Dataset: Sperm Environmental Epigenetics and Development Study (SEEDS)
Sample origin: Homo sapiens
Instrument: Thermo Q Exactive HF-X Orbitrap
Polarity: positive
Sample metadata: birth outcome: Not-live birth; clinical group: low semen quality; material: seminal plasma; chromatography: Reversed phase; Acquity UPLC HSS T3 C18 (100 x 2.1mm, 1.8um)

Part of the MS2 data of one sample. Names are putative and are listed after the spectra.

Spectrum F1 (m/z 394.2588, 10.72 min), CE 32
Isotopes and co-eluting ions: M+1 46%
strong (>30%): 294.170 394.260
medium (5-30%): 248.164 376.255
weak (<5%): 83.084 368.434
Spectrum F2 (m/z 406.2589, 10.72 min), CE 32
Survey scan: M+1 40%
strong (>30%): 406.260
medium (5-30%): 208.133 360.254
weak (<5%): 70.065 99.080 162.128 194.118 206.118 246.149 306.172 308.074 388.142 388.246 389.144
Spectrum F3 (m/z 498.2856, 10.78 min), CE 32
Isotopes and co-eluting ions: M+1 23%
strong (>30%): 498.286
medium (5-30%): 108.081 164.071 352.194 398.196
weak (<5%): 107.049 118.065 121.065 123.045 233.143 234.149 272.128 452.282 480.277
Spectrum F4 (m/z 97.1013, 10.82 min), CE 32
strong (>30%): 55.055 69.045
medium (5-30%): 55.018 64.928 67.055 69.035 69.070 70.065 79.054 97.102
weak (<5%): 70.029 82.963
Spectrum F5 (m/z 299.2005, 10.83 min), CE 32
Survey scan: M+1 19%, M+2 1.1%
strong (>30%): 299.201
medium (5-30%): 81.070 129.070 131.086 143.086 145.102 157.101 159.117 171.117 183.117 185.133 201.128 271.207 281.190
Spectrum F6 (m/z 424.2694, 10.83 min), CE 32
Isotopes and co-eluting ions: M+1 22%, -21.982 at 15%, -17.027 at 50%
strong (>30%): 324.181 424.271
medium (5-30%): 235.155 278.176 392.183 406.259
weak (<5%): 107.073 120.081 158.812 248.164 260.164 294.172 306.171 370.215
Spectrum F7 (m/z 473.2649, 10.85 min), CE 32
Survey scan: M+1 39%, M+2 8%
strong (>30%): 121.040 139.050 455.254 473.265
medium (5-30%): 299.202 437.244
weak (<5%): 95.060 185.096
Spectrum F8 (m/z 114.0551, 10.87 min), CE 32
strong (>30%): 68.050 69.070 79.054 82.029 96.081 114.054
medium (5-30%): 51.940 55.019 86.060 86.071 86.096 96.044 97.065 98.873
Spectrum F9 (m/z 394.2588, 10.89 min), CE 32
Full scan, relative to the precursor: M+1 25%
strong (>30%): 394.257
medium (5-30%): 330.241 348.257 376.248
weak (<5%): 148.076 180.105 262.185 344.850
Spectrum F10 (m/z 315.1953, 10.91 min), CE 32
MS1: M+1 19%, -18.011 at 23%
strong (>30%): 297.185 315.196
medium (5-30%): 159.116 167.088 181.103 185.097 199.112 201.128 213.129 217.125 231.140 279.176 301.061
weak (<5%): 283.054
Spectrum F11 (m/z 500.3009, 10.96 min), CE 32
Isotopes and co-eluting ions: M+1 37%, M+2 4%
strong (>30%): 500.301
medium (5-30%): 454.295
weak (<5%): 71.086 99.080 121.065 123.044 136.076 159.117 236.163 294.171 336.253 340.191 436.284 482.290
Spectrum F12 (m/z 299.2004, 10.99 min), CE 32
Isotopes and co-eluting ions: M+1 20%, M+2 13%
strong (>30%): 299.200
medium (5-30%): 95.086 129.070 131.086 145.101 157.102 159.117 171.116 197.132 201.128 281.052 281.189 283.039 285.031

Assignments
F1 (394.2588): The ion is C22H36NO5+.
Peak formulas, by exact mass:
  394.260: C22H36NO5+ precursor
  294.170: C16H24NO4+
  248.164: C15H22NO2+
F2 (406.2589): The ion is C23H36NO5+.
Peak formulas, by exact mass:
  406.260: C23H36NO5+ precursor
  360.254: C22H34NO3+ (CH2O2 lost)
  246.149: C15H20NO2+
  208.133: C12H18NO2+
  206.118: C12H16NO2+
  194.118: C11H16NO2+
  162.128: C11H16N+
  99.080: C6H11O+
  70.065: C4H8N+
F3 (498.2856): The ion is C29H40NO6+. Likely class: Carboxylic acids and derivatives.
Peak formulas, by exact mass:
  498.286: C29H40NO6+ precursor
  398.196: C23H28NO5+
  272.128: C16H18NO3+
  234.149: C14H20NO2+
  164.071: C9H10NO2+
  123.045: C7H7O2+
  121.065: C8H9O+
  118.065: C8H8N+
  108.081: C7H10N+
  107.049: C7H7O+
F4 (97.1013): The ion is C7H13+.
Peak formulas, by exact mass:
  97.102: C7H13+ precursor
  69.070: C5H9+ (C2H4 lost)
  67.055: C5H7+ (C2H6 lost)
  55.055: C4H7+ (C3H6 lost)
F5 (299.2005): The ion is C20H27O2+.
Peak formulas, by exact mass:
  299.201: C20H27O2+ precursor
  281.190: C20H25O+ (H2O lost)
  201.128: C14H17O+ (C6H10O lost)
  185.133: C14H17+
  183.117: C14H15+
  171.117: C13H15+
  159.117: C12H15+
  157.101: C12H13+
  145.102: C11H13+
  143.086: C11H11+
  131.086: C10H11+
  129.070: C10H9+
  81.070: C6H9+
F6 (424.2694): Ion formula probably C23H38NO6+.
Peak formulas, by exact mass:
  424.271: C23H38NO6+ precursor
  406.259: C23H36NO5+ (H2O lost)
  370.215: C23H30O4+•
  324.181: C17H26NO5+
  278.176: C16H24NO3+
  260.164: C16H22NO2+
  248.164: C15H22NO2+
  235.155: C11H23O5+
  120.081: C8H10N+
F7 (473.2649): The ion is C26H37N2O6+.
Peak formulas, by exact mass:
  473.265: C26H37N2O6+ precursor
  455.254: C26H35N2O5+ (H2O lost)
  437.244: C26H33N2O4+ (2 H2O lost)
  299.202: C20H27O2+
  185.096: C13H13O+
  139.050: C6H7N2O2+
  121.040: C6H5N2O+
  95.060: C5H7N2+
F8 (114.0551): C5H8NO2+; most likely C5H7NO2 as [M+H]+. No structure assigned.
Peak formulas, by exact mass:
  96.044: C5H6NO+ (H2O lost)
  86.060: C4H8NO+ (CO lost)
  82.029: C4H4NO+ (CH4O lost)
  68.050: C4H6N+ (CH2O2 lost)
  55.019: C3H3O+ (C2H5NO lost)
Ranked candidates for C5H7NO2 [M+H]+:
  N-Methylsuccinimide, CN1C(=O)CCC1=O 0.12
  other 0.88
F9 (394.2588): C22H36NO5+; most likely C22H35NO5 as [M+H]+. No structure assigned.
Peak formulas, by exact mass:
  394.257: C22H36NO5+ precursor
  376.248: C22H34NO4+ (H2O lost)
  148.076: C9H10NO+
F10 (315.1953): The ion is C20H27O3+.
Peak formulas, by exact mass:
  315.196: C20H27O3+ precursor
  297.185: C20H25O2+ (H2O lost)
  201.128: C14H17O+
  199.112: C14H15O+
  185.097: C13H13O+
Ranked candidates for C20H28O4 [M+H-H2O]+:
  PGB3 (LMFA03010141), CCC=CCC(O)C=CC1=C(CC=CCCCC(=O)O)C(=O)CC1 0.20
  Delta(12)-prostaglandin J3, CCC=CCC(O)CC=C1C(=O)C=CC1CC=CCCCC(=O)O 0.04
  other 0.76
F11 (500.3009): C29H42NO6+; most likely C29H41NO6 as [M+H]+. No structure assigned. Likely class: Carboxylic acids and derivatives.
Peak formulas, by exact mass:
  500.301: C29H42NO6+ precursor
  482.290: C29H40NO5+ (H2O lost)
  454.295: C28H40NO4+ (CH2O2 lost)
  436.284: C28H38NO3+ (CH2O2 + H2O lost)
  340.191: C21H26NO3+
  336.253: C20H34NO3+
  294.171: C16H24NO4+
  159.117: C12H15+
  136.076: C8H10NO+
  123.044: C7H7O2+
  121.065: C8H9O+
  99.080: C6H11O+
  71.086: C5H11+
F12 (299.2004): The ion is C20H27O2+.
Peak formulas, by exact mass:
  299.200: C20H27O2+ precursor
  281.189: C20H25O+ (H2O lost)
  201.128: C14H17O+ (C6H10O lost)
  171.116: C13H15+
  159.117: C12H15+
  157.102: C12H13+
  145.101: C11H13+
  131.086: C10H11+
  129.070: C10H9+
  95.086: C7H11+
Ranked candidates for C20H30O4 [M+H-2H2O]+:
  Prostaglandin J2, CCCCCC(O)C=CC1C(=O)C=CC1CC=CCCCC(=O)O 0.12
  other 0.88
